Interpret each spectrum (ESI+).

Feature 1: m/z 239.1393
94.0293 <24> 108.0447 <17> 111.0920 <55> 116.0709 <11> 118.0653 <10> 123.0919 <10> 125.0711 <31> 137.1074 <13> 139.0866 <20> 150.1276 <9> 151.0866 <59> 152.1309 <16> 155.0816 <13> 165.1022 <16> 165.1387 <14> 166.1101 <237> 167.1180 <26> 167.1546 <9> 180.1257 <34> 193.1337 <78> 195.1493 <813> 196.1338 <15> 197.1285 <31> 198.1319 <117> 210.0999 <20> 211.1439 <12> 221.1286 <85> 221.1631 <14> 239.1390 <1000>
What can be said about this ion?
Best ion formula, uncertain: C12H19N2O3+. Estimated probability 0.68. Observed at 262 s.
Peaks:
- 111.0920 = C6H11N2+
- 151.0866 = C8H11N2O+
- 166.1101 = C9H14N2O+•
- 193.1337 = C11H17N2O+
- 195.1493 = C11H19N2O+
- 221.1286 = C12H17N2O2+
- 239.1390 = C12H19N2O3+ precursor

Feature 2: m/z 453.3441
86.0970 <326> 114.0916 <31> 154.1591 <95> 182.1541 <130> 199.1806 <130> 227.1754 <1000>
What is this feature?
The ion is C24H45N4O4+. Estimated probability 0.99. Observed at 252 s.
Peaks:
- 86.0970 = C5H12N+
- 154.1591 = C10H20N+
- 182.1541 = C11H20NO+
- 199.1806 = C11H23N2O+
- 227.1754 = C12H23N2O2+

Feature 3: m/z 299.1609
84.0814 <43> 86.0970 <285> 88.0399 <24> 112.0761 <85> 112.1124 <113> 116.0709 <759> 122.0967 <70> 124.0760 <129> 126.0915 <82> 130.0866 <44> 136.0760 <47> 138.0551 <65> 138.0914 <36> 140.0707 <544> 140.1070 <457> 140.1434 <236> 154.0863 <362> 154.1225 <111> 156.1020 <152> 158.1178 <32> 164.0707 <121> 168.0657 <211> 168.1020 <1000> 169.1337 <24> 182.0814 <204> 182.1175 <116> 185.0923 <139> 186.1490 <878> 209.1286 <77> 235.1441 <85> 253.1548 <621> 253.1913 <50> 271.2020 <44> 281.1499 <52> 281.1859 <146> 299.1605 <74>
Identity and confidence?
C14H23N2O5+; most likely C14H22N2O5 as [M+H]+. No structure assigned. Estimated probability 0.93. Observed at 250 s.
Peaks:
- 84.0814 = C5H10N+
- 86.0970 = C5H12N+
- 112.0761 = C6H10NO+
- 112.1124 = C7H14N+
- 116.0709 = C5H10NO2+
- 122.0967 = C8H12N+
- 124.0760 = C7H10NO+
- 126.0915 = C7H12NO+
- 130.0866 = C6H12NO2+
- 136.0760 = C8H10NO+
- 138.0551 = C7H8NO2+
- 140.0707 = C7H10NO2+
- 140.1070 = C8H14NO+
- 140.1434 = C9H18N+
- 154.0863 = C8H12NO2+
- 154.1225 = C9H16NO+
- 156.1020 = C8H14NO2+
- 164.0707 = C9H10NO2+
- 168.0657 = C8H10NO3+
- 168.1020 = C9H14NO2+
- 182.0814 = C9H12NO3+
- 182.1175 = C10H16NO2+
- 185.0923 = C8H13N2O3+
- 186.1490 = C10H20NO2+
- 209.1286 = C11H17N2O2+
- 235.1441 = C13H19N2O2+
- 253.1548 = C13H21N2O3+
- 281.1499 = C14H21N2O4+
- 299.1605 = C14H23N2O5+ precursor

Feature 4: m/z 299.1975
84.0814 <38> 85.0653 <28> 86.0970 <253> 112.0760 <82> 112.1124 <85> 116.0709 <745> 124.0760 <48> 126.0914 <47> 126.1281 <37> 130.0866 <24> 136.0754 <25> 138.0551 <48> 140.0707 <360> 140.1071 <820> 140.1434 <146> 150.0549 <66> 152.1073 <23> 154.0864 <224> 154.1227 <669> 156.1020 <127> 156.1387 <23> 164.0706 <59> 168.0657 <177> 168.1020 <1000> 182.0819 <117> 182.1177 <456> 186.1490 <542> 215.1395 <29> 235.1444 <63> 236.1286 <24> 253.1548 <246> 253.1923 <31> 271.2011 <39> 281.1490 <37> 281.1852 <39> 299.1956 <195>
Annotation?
The ion is C15H27N2O4+. Estimated probability 0.98. Observed at 253 s.
Peaks:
- 86.0970 = C5H12N+
- 112.0760 = C6H10NO+
- 112.1124 = C7H14N+
- 116.0709 = C5H10NO2+
- 124.0760 = C7H10NO+
- 126.0914 = C7H12NO+
- 138.0551 = C7H8NO2+
- 140.0707 = C7H10NO2+
- 140.1071 = C8H14NO+
- 140.1434 = C9H18N+
- 150.0549 = C8H8NO2+
- 154.0864 = C8H12NO2+
- 154.1227 = C9H16NO+
- 156.1020 = C8H14NO2+
- 164.0706 = C9H10NO2+
- 168.0657 = C8H10NO3+
- 168.1020 = C9H14NO2+
- 182.0819 = C9H12NO3+
- 182.1177 = C10H16NO2+
- 186.1490 = C10H20NO2+
- 235.1444 = C13H19N2O2+
- 253.1548 = C13H21N2O3+
- 299.1956 = C15H27N2O4+ precursor

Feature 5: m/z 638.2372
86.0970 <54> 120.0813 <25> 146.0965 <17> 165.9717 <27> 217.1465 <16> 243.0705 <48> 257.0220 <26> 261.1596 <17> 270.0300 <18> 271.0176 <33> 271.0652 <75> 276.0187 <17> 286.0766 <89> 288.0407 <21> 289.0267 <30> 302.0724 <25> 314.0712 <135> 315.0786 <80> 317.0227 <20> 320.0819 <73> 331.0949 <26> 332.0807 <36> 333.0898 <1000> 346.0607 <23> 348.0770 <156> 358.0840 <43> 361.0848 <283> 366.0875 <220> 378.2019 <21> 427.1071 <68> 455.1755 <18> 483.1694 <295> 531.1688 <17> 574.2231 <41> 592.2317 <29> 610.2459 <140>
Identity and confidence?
Unassigned. Observed at 263 s.

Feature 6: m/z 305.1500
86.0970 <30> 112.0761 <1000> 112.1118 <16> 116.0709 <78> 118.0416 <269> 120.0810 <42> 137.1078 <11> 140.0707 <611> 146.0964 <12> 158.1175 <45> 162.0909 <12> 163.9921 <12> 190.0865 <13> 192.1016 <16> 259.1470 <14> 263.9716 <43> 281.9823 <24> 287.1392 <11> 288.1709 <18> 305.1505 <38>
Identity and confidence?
C16H21N2O4+; most likely C16H20N2O4 as [M+H]+. No structure assigned. Likely class: Carboxylic acids and derivatives. Estimated probability 0.95. Observed at 241 s.
Structure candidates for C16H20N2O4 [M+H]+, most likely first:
- CC(=O)N1CCCC1C(=O)NC(Cc1ccccc1)C(=O)O, p=0.28
- CC(=O)NC(Cc1ccccc1)C(=O)N1CCCC1C(=O)O, p=0.06
- not listed, p=0.66
Peaks:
- 112.0761 = C6H10NO+
- 116.0709 = C5H10NO2+
- 118.0416 = C8H6O+•
- 120.0810 = C8H10N+
- 140.0707 = C7H10NO2+
- 158.1175 = C8H16NO2+
- 305.1505 = C16H21N2O4+ precursor

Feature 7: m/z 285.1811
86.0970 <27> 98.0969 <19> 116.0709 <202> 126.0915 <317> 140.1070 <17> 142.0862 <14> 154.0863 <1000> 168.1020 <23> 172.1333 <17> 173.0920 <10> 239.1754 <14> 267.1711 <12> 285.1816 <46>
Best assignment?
The ion is C14H25N2O4+. Estimated probability 0.99. Observed at 241 s.
Peaks:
- 116.0709 = C5H10NO2+
- 126.0915 = C7H12NO+
- 154.0863 = C8H12NO2+
- 285.1816 = C14H25N2O4+ precursor

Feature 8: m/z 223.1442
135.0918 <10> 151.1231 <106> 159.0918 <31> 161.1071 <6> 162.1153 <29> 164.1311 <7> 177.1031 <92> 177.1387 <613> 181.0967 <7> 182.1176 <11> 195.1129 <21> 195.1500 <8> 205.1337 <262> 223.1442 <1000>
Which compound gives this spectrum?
The ion is C12H19N2O2+. Estimated probability 0.99. Observed at 263 s.
Peaks:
- 151.1231 = C9H15N2+
- 159.0918 = C10H11N2+
- 177.1031 = C10H13N2O+
- 177.1387 = C11H17N2+
- 205.1337 = C12H17N2O+
- 223.1442 = C12H19N2O2+ precursor

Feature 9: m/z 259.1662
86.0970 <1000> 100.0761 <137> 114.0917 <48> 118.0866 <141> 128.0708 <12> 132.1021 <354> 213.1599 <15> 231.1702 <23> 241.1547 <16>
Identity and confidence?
C12H23N2O4+; most likely C12H22N2O4 as [M+H]+. No structure assigned. Likely class: Carboxylic acids and derivatives. Estimated probability 0.98. Observed at 247 s.
Peaks:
- 86.0970 = C5H12N+
- 100.0761 = C5H10NO+
- 114.0917 = C6H12NO+
- 118.0866 = C5H12NO2+
- 132.1021 = C6H14NO2+

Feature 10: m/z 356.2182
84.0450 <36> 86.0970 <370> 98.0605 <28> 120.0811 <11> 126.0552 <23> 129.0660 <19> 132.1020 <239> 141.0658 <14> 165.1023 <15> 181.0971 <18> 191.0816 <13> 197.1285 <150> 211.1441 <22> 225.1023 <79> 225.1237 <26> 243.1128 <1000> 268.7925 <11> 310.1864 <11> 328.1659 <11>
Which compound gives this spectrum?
Best ion formula, uncertain: C17H30N3O5+. This ion alone may not settle the call. Estimated probability 0.83. Observed at 245 s.
Peaks:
- 86.0970 = C5H12N+
- 132.1020 = C6H14NO2+
- 197.1285 = C10H17N2O2+
- 225.1023 = C14H13N2O+
- 243.1128 = C14H15N2O2+

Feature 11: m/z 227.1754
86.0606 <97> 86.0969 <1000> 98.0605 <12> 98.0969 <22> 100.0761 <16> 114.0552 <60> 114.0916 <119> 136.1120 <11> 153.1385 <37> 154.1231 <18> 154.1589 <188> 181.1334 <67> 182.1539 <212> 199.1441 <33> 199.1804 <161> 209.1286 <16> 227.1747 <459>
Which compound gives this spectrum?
The ion is C12H23N2O2+. Estimated probability 1.00. Observed at 248 s.
Peaks:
- 86.0606 = C4H8NO+
- 86.0969 = C5H12N+
- 114.0552 = C5H8NO2+
- 114.0916 = C6H12NO+
- 154.1589 = C10H20N+
- 181.1334 = C10H17N2O+
- 182.1539 = C11H20NO+
- 199.1804 = C11H23N2O+
- 227.1747 = C12H23N2O2+ precursor

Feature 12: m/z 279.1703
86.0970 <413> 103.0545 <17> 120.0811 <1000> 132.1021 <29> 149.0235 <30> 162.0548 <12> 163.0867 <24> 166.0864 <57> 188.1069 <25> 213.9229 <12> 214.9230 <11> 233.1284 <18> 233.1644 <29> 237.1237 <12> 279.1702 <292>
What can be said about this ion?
The ion is C15H23N2O3+. Estimated probability 1.00. Observed at 257 s.
Peaks:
- 86.0970 = C5H12N+
- 120.0811 = C8H10N+
- 166.0864 = C9H12NO2+
- 279.1702 = C15H23N2O3+ precursor

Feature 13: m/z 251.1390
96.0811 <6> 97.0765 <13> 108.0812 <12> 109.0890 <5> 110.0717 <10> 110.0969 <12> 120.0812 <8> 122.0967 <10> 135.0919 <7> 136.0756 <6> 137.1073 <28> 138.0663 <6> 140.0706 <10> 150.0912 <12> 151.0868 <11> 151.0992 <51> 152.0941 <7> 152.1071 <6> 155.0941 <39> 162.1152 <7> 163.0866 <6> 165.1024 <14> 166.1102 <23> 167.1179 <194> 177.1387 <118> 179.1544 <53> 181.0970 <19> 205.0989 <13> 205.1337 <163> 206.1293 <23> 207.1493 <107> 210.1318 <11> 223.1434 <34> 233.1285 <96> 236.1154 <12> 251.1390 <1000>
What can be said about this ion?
C13H19N2O3+; most likely C13H18N2O3 as [M+H]+. No structure assigned. Estimated probability 0.82. Observed at 265 s.
Peaks:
- 97.0765 = C5H9N2+
- 108.0812 = C7H10N+
- 110.0969 = C7H12N+
- 122.0967 = C8H12N+
- 137.1073 = C8H13N2+
- 140.0706 = C7H10NO2+
- 150.0912 = C9H12NO+
- 151.0868 = C8H11N2O+
- 151.0992 = C9H13NO+•
- 165.1024 = C9H13N2O+
- 166.1102 = C9H14N2O+•
- 167.1179 = C9H15N2O+
- 177.1387 = C11H17N2+
- 179.1544 = C11H19N2+
- 181.0970 = C9H13N2O2+
- 205.1337 = C12H17N2O+
- 207.1493 = C12H19N2O+
- 233.1285 = C13H17N2O2+
- 251.1390 = C13H19N2O3+ precursor

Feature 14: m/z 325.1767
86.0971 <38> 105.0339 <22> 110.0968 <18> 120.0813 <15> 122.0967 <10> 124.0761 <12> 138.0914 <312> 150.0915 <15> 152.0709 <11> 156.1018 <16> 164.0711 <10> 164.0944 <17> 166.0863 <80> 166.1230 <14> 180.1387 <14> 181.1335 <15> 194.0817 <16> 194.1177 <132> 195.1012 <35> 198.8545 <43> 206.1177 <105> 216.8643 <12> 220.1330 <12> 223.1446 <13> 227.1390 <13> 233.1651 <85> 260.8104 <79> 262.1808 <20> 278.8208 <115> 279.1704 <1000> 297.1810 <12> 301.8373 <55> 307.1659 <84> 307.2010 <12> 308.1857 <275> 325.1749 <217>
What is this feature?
C16H25N2O5+; most likely C16H24N2O5 as [M+H]+. No structure assigned. Likely class: Carboxylic acids and derivatives. Estimated probability 0.93. Observed at 255 s.
Peaks:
- 138.0914 = C8H12NO+
- 166.0863 = C9H12NO2+
- 194.1177 = C11H16NO2+
- 206.1177 = C12H16NO2+
- 233.1651 = C14H21N2O+
- 279.1704 = C15H23N2O3+
- 307.1659 = C16H23N2O4+
- 325.1749 = C16H25N2O5+ precursor

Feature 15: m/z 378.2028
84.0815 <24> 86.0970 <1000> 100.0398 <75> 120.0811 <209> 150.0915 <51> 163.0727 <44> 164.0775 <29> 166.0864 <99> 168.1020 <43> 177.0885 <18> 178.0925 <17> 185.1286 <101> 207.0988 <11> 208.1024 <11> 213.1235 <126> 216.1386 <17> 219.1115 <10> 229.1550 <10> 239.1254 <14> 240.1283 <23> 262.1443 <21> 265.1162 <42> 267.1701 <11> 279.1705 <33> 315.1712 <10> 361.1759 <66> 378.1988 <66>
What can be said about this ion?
C19H28N3O5+; most likely C19H27N3O5 as [M+H]+. No structure assigned. Estimated probability 0.99. Observed at 266 s.
Peaks:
- 86.0970 = C5H12N+
- 100.0398 = C4H6NO2+
- 120.0811 = C8H10N+
- 150.0915 = C9H12NO+
- 166.0864 = C9H12NO2+
- 168.1020 = C9H14NO2+
- 185.1286 = C9H17N2O2+
- 213.1235 = C10H17N2O3+
- 361.1759 = C19H25N2O5+
- 378.1988 = C19H28N3O5+ precursor

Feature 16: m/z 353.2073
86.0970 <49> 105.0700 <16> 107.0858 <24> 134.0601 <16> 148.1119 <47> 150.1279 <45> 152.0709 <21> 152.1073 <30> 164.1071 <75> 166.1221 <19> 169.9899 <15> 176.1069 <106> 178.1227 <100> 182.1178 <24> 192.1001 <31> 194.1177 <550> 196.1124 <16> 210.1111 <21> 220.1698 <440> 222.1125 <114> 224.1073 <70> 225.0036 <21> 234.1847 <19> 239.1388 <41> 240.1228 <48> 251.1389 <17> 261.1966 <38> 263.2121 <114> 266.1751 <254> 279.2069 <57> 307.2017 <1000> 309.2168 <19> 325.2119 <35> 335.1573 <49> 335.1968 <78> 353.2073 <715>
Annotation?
C18H29N2O5+; most likely C18H28N2O5 as [M+H]+. No structure assigned. Likely class: Carboxylic acids and derivatives. Estimated probability 0.93. Observed at 265 s.
Peaks:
- 86.0970 = C5H12N+
- 148.1119 = C10H14N+
- 150.1279 = C10H16N+
- 164.1071 = C10H14NO+
- 176.1069 = C11H14NO+
- 178.1227 = C11H16NO+
- 194.1177 = C11H16NO2+
- 220.1698 = C14H22NO+
- 222.1125 = C12H16NO3+
- 224.1073 = C15H14NO+
- 239.1388 = C12H19N2O3+
- 240.1228 = C12H18NO4+
- 263.2121 = C16H27N2O+
- 266.1751 = C15H24NO3+
- 279.2069 = C16H27N2O2+
- 307.2017 = C17H27N2O3+
- 335.1968 = C18H27N2O4+
- 353.2073 = C18H29N2O5+ precursor

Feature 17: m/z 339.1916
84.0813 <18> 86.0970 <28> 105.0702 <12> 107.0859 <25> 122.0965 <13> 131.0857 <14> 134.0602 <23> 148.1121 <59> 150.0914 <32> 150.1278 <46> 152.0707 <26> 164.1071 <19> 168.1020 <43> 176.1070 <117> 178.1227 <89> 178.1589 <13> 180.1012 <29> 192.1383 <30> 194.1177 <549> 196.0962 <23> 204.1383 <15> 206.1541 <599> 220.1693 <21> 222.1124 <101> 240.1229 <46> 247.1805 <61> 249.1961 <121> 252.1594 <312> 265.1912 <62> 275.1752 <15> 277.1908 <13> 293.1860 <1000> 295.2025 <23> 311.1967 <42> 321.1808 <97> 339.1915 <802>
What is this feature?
C17H27N2O5+; most likely C17H26N2O5 as [M+H]+. No structure assigned. Likely class: Carboxylic acids and derivatives. Estimated probability 0.91. Observed at 243 s.
Peaks:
- 148.1121 = C10H14N+
- 150.1278 = C10H16N+
- 168.1020 = C9H14NO2+
- 176.1070 = C11H14NO+
- 178.1227 = C11H16NO+
- 194.1177 = C11H16NO2+
- 206.1541 = C13H20NO+
- 222.1124 = C12H16NO3+
- 240.1229 = C12H18NO4+
- 247.1805 = C15H23N2O+
- 249.1961 = C15H25N2O+
- 252.1594 = C14H22NO3+
- 265.1912 = C15H25N2O2+
- 293.1860 = C16H25N2O3+
- 311.1967 = C16H27N2O4+
- 321.1808 = C17H25N2O4+
- 339.1915 = C17H27N2O5+ precursor

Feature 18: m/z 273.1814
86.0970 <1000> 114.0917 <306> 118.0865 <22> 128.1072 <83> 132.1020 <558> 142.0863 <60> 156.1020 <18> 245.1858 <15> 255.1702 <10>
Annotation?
C13H25N2O4+; most likely C13H24N2O4 as [M+H]+. No structure assigned. Likely class: Carboxylic acids and derivatives. Estimated probability 0.99. Observed at 246 s.
Peaks:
- 86.0970 = C5H12N+
- 114.0917 = C6H12NO+
- 128.1072 = C7H14NO+
- 132.1020 = C6H14NO2+
- 142.0863 = C7H12NO2+

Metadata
Species: Alteromonas
Mass spectrometer: Q Exactive
Extract: PPL SPE, not acidified
Genotype: wild type
Medium: iron-free medium
Method: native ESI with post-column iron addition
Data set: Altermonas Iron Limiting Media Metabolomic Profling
